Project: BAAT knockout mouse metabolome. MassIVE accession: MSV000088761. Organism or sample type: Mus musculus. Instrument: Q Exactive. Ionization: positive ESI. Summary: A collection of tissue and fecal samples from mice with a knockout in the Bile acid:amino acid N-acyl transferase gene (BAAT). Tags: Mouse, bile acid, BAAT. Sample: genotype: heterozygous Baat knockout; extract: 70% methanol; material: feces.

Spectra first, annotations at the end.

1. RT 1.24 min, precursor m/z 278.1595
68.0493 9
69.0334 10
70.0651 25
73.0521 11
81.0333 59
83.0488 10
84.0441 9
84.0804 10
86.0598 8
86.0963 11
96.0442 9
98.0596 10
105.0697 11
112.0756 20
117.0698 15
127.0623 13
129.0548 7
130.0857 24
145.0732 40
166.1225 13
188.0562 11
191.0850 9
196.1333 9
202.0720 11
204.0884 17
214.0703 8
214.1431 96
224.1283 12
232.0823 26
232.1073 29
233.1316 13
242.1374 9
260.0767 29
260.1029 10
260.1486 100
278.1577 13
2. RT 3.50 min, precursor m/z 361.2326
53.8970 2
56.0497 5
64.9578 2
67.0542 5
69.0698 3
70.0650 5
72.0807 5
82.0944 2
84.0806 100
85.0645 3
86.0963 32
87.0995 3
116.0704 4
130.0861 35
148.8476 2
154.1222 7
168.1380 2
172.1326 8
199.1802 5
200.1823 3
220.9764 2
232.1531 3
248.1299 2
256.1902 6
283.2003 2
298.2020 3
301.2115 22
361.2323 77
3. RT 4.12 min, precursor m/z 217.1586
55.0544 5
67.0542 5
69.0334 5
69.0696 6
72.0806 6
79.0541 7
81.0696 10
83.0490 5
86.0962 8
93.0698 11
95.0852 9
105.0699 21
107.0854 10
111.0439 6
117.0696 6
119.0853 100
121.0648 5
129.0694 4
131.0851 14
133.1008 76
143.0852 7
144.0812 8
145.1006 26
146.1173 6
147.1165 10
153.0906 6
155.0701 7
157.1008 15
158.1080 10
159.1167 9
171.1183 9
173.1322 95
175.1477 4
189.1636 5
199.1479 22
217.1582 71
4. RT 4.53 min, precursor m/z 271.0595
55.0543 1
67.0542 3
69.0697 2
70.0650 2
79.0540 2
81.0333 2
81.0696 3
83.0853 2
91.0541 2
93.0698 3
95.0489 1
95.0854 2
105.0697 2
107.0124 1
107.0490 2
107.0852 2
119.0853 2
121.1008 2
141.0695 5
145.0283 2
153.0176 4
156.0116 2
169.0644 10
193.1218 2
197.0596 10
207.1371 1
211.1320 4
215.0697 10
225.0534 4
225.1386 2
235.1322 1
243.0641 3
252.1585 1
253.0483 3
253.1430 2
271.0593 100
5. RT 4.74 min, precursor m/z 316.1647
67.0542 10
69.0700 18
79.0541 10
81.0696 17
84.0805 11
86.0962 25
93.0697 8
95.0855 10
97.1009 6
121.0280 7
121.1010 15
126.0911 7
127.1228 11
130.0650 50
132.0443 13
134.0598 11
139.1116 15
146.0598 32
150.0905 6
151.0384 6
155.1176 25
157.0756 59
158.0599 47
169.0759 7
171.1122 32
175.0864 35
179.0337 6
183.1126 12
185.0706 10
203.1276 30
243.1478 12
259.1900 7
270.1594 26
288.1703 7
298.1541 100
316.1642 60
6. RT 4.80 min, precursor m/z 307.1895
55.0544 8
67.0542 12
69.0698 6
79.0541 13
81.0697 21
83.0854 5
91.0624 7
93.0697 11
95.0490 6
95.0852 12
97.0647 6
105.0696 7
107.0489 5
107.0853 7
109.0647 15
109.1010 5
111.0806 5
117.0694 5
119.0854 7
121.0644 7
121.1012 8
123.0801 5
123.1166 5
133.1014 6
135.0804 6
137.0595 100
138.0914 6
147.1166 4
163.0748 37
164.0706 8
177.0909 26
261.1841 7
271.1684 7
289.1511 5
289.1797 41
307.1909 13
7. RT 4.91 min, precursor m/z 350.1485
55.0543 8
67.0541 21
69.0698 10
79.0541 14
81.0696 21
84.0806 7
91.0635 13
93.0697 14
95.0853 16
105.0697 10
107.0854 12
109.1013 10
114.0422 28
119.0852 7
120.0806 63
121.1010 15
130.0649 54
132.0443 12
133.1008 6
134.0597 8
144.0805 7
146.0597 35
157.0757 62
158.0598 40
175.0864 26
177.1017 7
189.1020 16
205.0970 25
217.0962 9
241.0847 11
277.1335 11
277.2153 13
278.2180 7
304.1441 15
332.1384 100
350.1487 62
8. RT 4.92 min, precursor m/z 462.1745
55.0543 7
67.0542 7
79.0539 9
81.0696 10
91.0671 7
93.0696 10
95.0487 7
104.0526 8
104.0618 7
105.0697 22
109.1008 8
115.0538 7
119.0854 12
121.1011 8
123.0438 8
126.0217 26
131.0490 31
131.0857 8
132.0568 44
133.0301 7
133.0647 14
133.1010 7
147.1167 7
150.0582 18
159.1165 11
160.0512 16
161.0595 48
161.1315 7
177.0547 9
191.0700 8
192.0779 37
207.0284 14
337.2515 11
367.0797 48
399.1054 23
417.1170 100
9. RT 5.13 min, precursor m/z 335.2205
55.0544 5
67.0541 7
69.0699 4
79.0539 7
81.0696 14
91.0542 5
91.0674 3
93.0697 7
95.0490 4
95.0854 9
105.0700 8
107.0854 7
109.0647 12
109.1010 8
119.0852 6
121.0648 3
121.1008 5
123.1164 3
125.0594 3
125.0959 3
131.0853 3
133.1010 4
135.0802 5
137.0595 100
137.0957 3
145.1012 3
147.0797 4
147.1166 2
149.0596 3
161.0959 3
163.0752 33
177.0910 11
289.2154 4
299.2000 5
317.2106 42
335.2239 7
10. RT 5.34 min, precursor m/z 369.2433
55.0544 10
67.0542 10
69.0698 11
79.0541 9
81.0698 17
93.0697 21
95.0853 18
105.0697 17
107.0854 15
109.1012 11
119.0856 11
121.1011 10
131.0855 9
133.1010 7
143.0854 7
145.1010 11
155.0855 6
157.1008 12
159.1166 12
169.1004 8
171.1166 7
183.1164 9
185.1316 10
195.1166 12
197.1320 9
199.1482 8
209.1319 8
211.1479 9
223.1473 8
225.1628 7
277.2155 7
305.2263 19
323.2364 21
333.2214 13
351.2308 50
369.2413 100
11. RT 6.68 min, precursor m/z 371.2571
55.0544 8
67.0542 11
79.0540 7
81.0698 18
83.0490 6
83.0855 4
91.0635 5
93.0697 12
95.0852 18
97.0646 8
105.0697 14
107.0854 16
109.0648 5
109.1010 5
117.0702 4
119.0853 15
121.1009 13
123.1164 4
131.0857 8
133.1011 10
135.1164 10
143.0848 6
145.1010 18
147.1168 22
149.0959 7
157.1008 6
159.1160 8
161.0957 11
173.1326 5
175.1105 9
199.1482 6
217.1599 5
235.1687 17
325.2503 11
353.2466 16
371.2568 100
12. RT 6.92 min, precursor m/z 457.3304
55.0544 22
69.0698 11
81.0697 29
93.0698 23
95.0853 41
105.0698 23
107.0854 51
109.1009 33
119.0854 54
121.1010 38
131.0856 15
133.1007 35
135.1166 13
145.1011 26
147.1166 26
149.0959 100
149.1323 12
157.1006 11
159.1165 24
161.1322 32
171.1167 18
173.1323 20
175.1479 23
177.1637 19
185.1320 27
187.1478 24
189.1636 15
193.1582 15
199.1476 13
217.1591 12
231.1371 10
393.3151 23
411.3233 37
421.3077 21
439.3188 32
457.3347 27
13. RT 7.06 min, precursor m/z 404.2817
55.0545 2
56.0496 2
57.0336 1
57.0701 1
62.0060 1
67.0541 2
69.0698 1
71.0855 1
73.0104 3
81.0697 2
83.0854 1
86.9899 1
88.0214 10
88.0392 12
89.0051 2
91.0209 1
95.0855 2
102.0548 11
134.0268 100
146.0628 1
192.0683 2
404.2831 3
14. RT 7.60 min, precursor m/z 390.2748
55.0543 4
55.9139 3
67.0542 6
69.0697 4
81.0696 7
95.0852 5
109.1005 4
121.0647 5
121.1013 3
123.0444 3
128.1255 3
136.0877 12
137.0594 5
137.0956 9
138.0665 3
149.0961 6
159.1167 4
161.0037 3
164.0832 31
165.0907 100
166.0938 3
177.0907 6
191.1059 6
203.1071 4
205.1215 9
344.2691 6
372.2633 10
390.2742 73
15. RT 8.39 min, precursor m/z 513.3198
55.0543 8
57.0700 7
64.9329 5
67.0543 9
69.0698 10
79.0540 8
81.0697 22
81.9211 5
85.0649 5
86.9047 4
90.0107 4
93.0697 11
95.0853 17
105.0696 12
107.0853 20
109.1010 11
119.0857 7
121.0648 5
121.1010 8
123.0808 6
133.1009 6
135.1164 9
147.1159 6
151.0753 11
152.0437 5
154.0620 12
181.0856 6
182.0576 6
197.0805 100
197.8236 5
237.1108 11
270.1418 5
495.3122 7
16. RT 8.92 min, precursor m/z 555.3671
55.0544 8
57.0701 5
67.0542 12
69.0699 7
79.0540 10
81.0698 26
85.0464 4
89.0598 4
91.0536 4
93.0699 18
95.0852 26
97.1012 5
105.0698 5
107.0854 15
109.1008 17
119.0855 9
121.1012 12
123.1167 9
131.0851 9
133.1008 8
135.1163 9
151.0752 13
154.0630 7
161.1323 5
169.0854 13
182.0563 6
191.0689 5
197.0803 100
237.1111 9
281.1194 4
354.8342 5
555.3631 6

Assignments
1 (278.1595): Ion C12H24NO6+, likely [M+H]+ of C12H23NO6; structure open. Likely class: Carboxylic acids and derivatives.
Peak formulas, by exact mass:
  68.0493 C4H6N+
  69.0334 C4H5O+
  70.0651 C4H8N+
  81.0333 C5H5O+
  83.0488 C5H7O+
  84.0441 C4H6NO+
  84.0804 C5H10N+
  86.0598 C4H8NO+
  86.0963 C5H12N+
  96.0442 C5H6NO+
  98.0596 C5H8NO+
  105.0697 C8H9+
  112.0756 C6H10NO+
  117.0698 C9H9+
  129.0548 C6H9O3+
  130.0857 C6H12NO2+
  166.1225 C10H16NO+
  196.1333 C11H18NO2+ (loss of CH6O4)
  214.1431 C11H20NO3+ (loss of CH2O2 + H2O)
  224.1283 C12H18NO3+ (loss of 3 H2O)
  242.1374 C12H20NO4+ (loss of 2 H2O)
  260.1486 C12H22NO5+ (loss of H2O)
  278.1577 C12H24NO6+ precursor
2 (361.2326): Ion C17H33N2O6+, likely [M+H]+ of C17H32N2O6; structure open. Likely class: Carboxylic acids and derivatives.
Peak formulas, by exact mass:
  56.0497 C3H6N+
  67.0542 C5H7+
  70.0650 C4H8N+
  72.0807 C4H10N+
  84.0806 C5H10N+
  86.0963 C5H12N+
  116.0704 C5H10NO2+
  130.0861 C6H12NO2+
  154.1222 C9H16NO+
  172.1326 C9H18NO2+
  199.1802 C11H23N2O+
  256.1902 C14H26NO3+
  301.2115 C15H29N2O4+ (loss of C2H4O2)
  361.2323 C17H33N2O6+ precursor
3 (217.1586): Composition C15H21O+; not identified further.
Peak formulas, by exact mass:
  55.0544 C4H7+
  67.0542 C5H7+
  69.0334 C4H5O+
  69.0696 C5H9+
  79.0541 C6H7+
  81.0696 C6H9+
  83.0490 C5H7O+
  93.0698 C7H9+
  95.0852 C7H11+
  105.0699 C8H9+
  107.0854 C8H11+
  117.0696 C9H9+
  119.0853 C9H11+ (loss of C6H10O)
  121.0648 C8H9O+ (loss of C7H12)
  129.0694 C10H9+ (loss of C5H12O)
  131.0851 C10H11+ (loss of C5H10O)
  133.1008 C10H13+ (loss of C5H8O)
  143.0852 C11H11+ (loss of C4H10O)
  145.1006 C11H13+ (loss of C4H8O)
  147.1165 C11H15+ (loss of C4H6O)
  157.1008 C12H13+ (loss of C3H8O)
  159.1167 C12H15+ (loss of C3H6O)
  173.1322 C13H17+ (loss of C2H4O)
  175.1477 C13H19+ (loss of C2H2O)
  189.1636 C14H21+ (loss of CO)
  199.1479 C15H19+ (loss of H2O)
  217.1582 C15H21O+ precursor
4 (271.0595): Level 4: C15H11O5+.
Peak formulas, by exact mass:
  81.0333 C5H5O+
  91.0541 C7H7+
  107.0490 C7H7O+
  141.0695 C11H9+
  145.0283 C9H5O2+
  153.0176 C7H5O4+
  169.0644 C12H9O+
  197.0596 C13H9O2+ (loss of C2H2O3)
  215.0697 C13H11O3+ (loss of C2O2)
  225.0534 C14H9O3+ (loss of CH2O2)
  243.0641 C14H11O4+ (loss of CO)
  253.0483 C15H9O4+ (loss of H2O)
  271.0593 C15H11O5+ precursor
5 (316.1647): Ion C17H22N3O3+, likely [M+H]+ of C17H21N3O3; structure open. Likely class: Indoles and derivatives.
Ranked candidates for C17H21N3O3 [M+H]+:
  CC(C)CC1NC(=O)C2CC3(O)c4ccccc4NC3N2C1=O 30%
  CCC(C)C1NC(=O)C2CC3(O)c4ccccc4NC3N2C1=O (in silico) 9%
  not listed 61%
Peak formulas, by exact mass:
  67.0542 C5H7+
  69.0700 C5H9+
  79.0541 C6H7+
  81.0696 C6H9+
  84.0805 C5H10N+
  86.0962 C5H12N+
  93.0697 C7H9+
  95.0855 C7H11+
  97.1009 C7H13+
  121.0280 C7H5O2+
  121.1010 C9H13+
  126.0911 C7H12NO+
  127.1228 C7H15N2+
  130.0650 C9H8N+
  132.0443 C8H6NO+
  134.0598 C8H8NO+
  139.1116 C9H15O+
  146.0598 C9H8NO+
  150.0905 C9H12NO+
  151.0384 C8H7O3+
  155.1176 C8H15N2O+
  157.0756 C10H9N2+
  158.0599 C10H8NO+
  169.0759 C11H9N2+
  171.1122 C8H15N2O2+
  175.0864 C10H11N2O+
  183.1126 C9H15N2O2+
  185.0706 C11H9N2O+
  243.1478 C15H19N2O+ (loss of C2H3NO2)
  270.1594 C16H20N3O+ (loss of CH2O2)
  288.1703 C16H22N3O2+ (loss of CO)
  298.1541 C17H20N3O2+ (loss of H2O)
  316.1642 C17H22N3O3+ precursor
6 (307.1895): Composition C18H27O4+; not identified further.
Peak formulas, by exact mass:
  55.0544 C4H7+
  67.0542 C5H7+
  69.0698 C5H9+
  79.0541 C6H7+
  81.0697 C6H9+
  83.0854 C6H11+
  93.0697 C7H9+
  95.0490 C6H7O+
  95.0852 C7H11+
  97.0647 C6H9O+
  105.0696 C8H9+
  107.0489 C7H7O+
  107.0853 C8H11+
  109.0647 C7H9O+
  109.1010 C8H13+
  111.0806 C7H11O+
  117.0694 C9H9+
  119.0854 C9H11+
  121.0644 C8H9O+
  121.1012 C9H13+
  123.0801 C8H11O+
  123.1166 C9H15+
  133.1014 C10H13+
  135.0804 C9H11O+
  137.0595 C8H9O2+
  147.1166 C11H15+
  163.0748 C10H11O2+
  177.0909 C11H13O2+
  261.1841 C17H25O2+ (loss of CH2O2)
  271.1684 C18H23O2+ (loss of 2 H2O)
  289.1797 C18H25O3+ (loss of H2O)
  307.1909 C18H27O4+ precursor
7 (350.1485): Ion C20H20N3O3+, likely [M+H]+ of C20H19N3O3; structure open.
Ranked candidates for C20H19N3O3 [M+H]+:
  O=C1NC(Cc2ccccc2)C(=O)N2C1CC1(O)c3ccccc3NC21 50%
  O=C1NC(Cc2cn(O)c3ccccc23)C(=O)NC1Cc1ccccc1 6%
  not listed 44%
Peak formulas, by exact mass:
  55.0543 C4H7+
  67.0541 C5H7+
  69.0698 C5H9+
  79.0541 C6H7+
  81.0696 C6H9+
  84.0806 C5H10N+
  93.0697 C7H9+
  95.0853 C7H11+
  105.0697 C8H9+
  107.0854 C8H11+
  109.1013 C8H13+
  119.0852 C9H11+
  120.0806 C8H10N+
  121.1010 C9H13+
  130.0649 C9H8N+
  132.0443 C8H6NO+
  133.1008 C10H13+
  134.0597 C8H8NO+
  144.0805 C10H10N+
  146.0597 C9H8NO+
  157.0757 C10H9N2+
  158.0598 C10H8NO+
  175.0864 C10H11N2O+
  177.1017 C10H13N2O+
  189.1020 C11H13N2O+
  205.0970 C11H13N2O2+
  217.0962 C12H13N2O2+
  241.0847 C15H13O3+
  277.1335 C18H17N2O+ (loss of C2H3NO2)
  304.1441 C19H18N3O+ (loss of CH2O2)
  332.1384 C20H18N3O2+ (loss of H2O)
  350.1487 C20H20N3O3+ precursor
8 (462.1745): Ion C23H28NO9+, likely [M+NH4]+ of C23H24O9; structure open.
Peak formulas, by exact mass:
  55.0543 C4H7+
  67.0542 C5H7+
  79.0539 C6H7+
  81.0696 C6H9+
  93.0696 C7H9+
  95.0487 C6H7O+
  105.0697 C8H9+
  109.1008 C8H13+
  115.0538 C9H7+
  119.0854 C9H11+
  121.1011 C9H13+
  123.0438 C7H7O2+
  131.0490 C9H7O+
  131.0857 C10H11+
  132.0568 C9H8O+•
  133.0647 C9H9O+
  133.1010 C10H13+
  147.1167 C11H15+
  159.1165 C12H15+
  160.0512 C10H8O2+•
  161.0595 C10H9O2+
  161.1315 C12H17+
  177.0547 C10H9O3+
  191.0700 C11H11O3+
  192.0779 C11H12O3+•
  207.0284 C10H7O5+
  367.0797 C20H15O7+ (loss of C3H13NO2)
  399.1054 C21H19O8+ (loss of C2H9NO)
  417.1170 C21H21O9+ (loss of C2H7N)
9 (335.2205): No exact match. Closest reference: FA 18:3;O2 ([M+H-H2O]+ 293.2111), shifted by +42.0106 (+C2H2O). Ion formula C20H31O4+. The scaffold is a hypothesis.
Peak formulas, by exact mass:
  55.0544 C4H7+
  67.0541 C5H7+
  69.0699 C5H9+
  79.0539 C6H7+
  81.0696 C6H9+
  91.0542 C7H7+
  93.0697 C7H9+
  95.0490 C6H7O+
  95.0854 C7H11+
  105.0700 C8H9+
  107.0854 C8H11+
  109.0647 C7H9O+
  109.1010 C8H13+
  119.0852 C9H11+
  121.0648 C8H9O+
  121.1008 C9H13+
  125.0594 C7H9O2+
  125.0959 C8H13O+
  131.0853 C10H11+
  133.1010 C10H13+
  135.0802 C9H11O+
  137.0595 C8H9O2+
  137.0957 C9H13O+
  145.1012 C11H13+
  147.0797 C10H11O+
  147.1166 C11H15+
  149.0596 C9H9O2+
  161.0959 C11H13O+
  163.0752 C10H11O2+
  177.0910 C11H13O2+
  317.2106 C20H29O3+ (loss of H2O)
  335.2239 C20H31O4+ precursor
10 (369.2433): Composition C24H33O3+; not identified further. Likely class: Steroids and steroid derivatives.
Peak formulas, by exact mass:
  55.0544 C4H7+
  67.0542 C5H7+
  69.0698 C5H9+
  79.0541 C6H7+
  81.0698 C6H9+
  93.0697 C7H9+
  95.0853 C7H11+
  105.0697 C8H9+
  107.0854 C8H11+
  109.1012 C8H13+
  119.0856 C9H11+
  121.1011 C9H13+
  131.0855 C10H11+
  133.1010 C10H13+
  143.0854 C11H11+
  145.1010 C11H13+
  155.0855 C12H11+
  157.1008 C12H13+
  159.1166 C12H15+
  169.1004 C13H13+
  171.1166 C13H15+
  183.1164 C14H15+
  185.1316 C14H17+
  195.1166 C15H15+
  197.1320 C15H17+
  199.1482 C15H19+
  209.1319 C16H17+
  211.1479 C16H19+
  223.1473 C17H19+
  225.1628 C17H21+
  277.2155 C18H29O2+ (loss of C6H4O)
  305.2263 C23H29+ (loss of CH2O2 + H2O)
  323.2364 C23H31O+ (loss of CH2O2)
  333.2214 C24H29O+ (loss of 2 H2O)
  351.2308 C24H31O2+ (loss of H2O)
  369.2413 C24H33O3+ precursor
11 (371.2571): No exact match. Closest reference: 7-ethenyl-1,4a,7-trimethyl-6-oxo-2,3,4,8,8a,9,10,10a-octahydrophenanthrene-1-carboxylic acid, C=CC1(C)CC2CCC3C(C)(C(=O)O)CCCC3(C)C2=CC1=O ([M+H]+ 317.2111), shifted by +54.0470 (+C4H6). Formula C24H34O3, [M+H]+. The scaffold is a hypothesis.
Peak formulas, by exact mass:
  55.0544 C4H7+
  67.0542 C5H7+
  79.0540 C6H7+
  81.0698 C6H9+
  93.0697 C7H9+
  95.0852 C7H11+
  105.0697 C8H9+
  107.0854 C8H11+
  109.0648 C7H9O+
  109.1010 C8H13+
  117.0702 C9H9+
  119.0853 C9H11+
  121.1009 C9H13+
  123.1164 C9H15+
  131.0857 C10H11+
  133.1011 C10H13+
  135.1164 C10H15+
  143.0848 C11H11+
  145.1010 C11H13+
  147.1168 C11H15+
  149.0959 C10H13O+
  157.1008 C12H13+
  159.1160 C12H15+
  161.0957 C11H13O+
  173.1326 C13H17+
  175.1105 C12H15O+
  199.1482 C15H19+
  371.2568 C24H35O3+ precursor
12 (457.3304): Level 3: related to the [M+H-H2O]+ ion of Asiatic Acid, CC1CCC2(C(=O)O)CCC3(C)C(=CCC4C5(C)CC(O)C(O)C(C)(CO)C5CCC43C)C2C1C, with -CH2 (-14.0157 Da). Ion formula C29H45O4+. The scaffold is a hypothesis.
Peak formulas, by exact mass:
  55.0544 C4H7+
  69.0698 C5H9+
  81.0697 C6H9+
  93.0698 C7H9+
  95.0853 C7H11+
  105.0698 C8H9+
  107.0854 C8H11+
  109.1009 C8H13+
  119.0854 C9H11+
  121.1010 C9H13+
  131.0856 C10H11+
  133.1007 C10H13+
  135.1166 C10H15+
  145.1011 C11H13+
  147.1166 C11H15+
  149.1323 C11H17+
  157.1006 C12H13+
  159.1165 C12H15+
  161.1322 C12H17+
  171.1167 C13H15+
  173.1323 C13H17+
  175.1479 C13H19+
  177.1637 C13H21+
  185.1320 C14H17+
  187.1478 C14H19+
  189.1636 C14H21+
  199.1476 C15H19+
  393.3151 C28H41O+ (loss of CH2O2 + H2O)
  411.3233 C28H43O2+ (loss of CH2O2)
  421.3077 C29H41O2+ (loss of 2 H2O)
  439.3188 C29H43O3+ (loss of H2O)
  457.3347 C29H45O4+ precursor
13 (404.2817): Formula C21H41NO4S ([M+H]+), rings plus double bonds: 2. No structure assigned.
Peak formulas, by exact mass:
  88.0214 C3H6NS+
  88.0392 C3H6NO2+
  102.0548 C4H8NO2+
  134.0268 C4H8NO2S+
  404.2831 C21H42NO4S+ precursor
14 (390.2748): Best formula C22H35N3O3 as [M+H]+; not identified further.
Peak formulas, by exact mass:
  55.0543 C4H7+
  67.0542 C5H7+
  81.0696 C6H9+
  95.0852 C7H11+
  109.1005 C8H13+
  121.0647 C8H9O+
  137.0594 C8H9O2+
  137.0956 C9H13O+
  149.0961 C10H13O+
  164.0832 C10H12O2+•
  165.0907 C10H13O2+
  177.0907 C11H13O2+
  191.1059 C12H15O2+
  203.1071 C13H15O2+
  205.1215 C13H17O2+
  344.2691 C21H34N3O+ (loss of CH2O2)
  372.2633 C22H34N3O2+ (loss of H2O)
  390.2742 C22H36N3O3+ precursor
15 (513.3198): Ion formula probably C31H45O6+.
Peak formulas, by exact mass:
  55.0543 C4H7+
  57.0700 C4H9+
  67.0543 C5H7+
  69.0698 C5H9+
  79.0540 C6H7+
  81.0697 C6H9+
  85.0649 C5H9O+
  93.0697 C7H9+
  95.0853 C7H11+
  105.0696 C8H9+
  107.0853 C8H11+
  109.1010 C8H13+
  119.0857 C9H11+
  121.0648 C8H9O+
  121.1010 C9H13+
  123.0808 C8H11O+
  133.1009 C10H13+
  135.1164 C10H15+
  147.1159 C11H15+
  151.0753 C9H11O2+
  154.0620 C8H10O3+•
  181.0856 C10H13O3+
  197.0805 C10H13O4+
  237.1108 C13H17O4+
16 (555.3671): Composition C34H51O6+; not identified further.
Peak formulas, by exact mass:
  55.0544 C4H7+
  57.0701 C4H9+
  67.0542 C5H7+
  69.0699 C5H9+
  79.0540 C6H7+
  81.0698 C6H9+
  91.0536 C7H7+
  93.0699 C7H9+
  95.0852 C7H11+
  97.1012 C7H13+
  105.0698 C8H9+
  107.0854 C8H11+
  109.1008 C8H13+
  119.0855 C9H11+
  121.1012 C9H13+
  123.1167 C9H15+
  131.0851 C10H11+
  133.1008 C10H13+
  135.1163 C10H15+
  151.0752 C9H11O2+
  161.1323 C12H17+
  169.0854 C9H13O3+
  197.0803 C10H13O4+
  237.1111 C13H17O4+
  555.3631 C34H51O6+ precursor
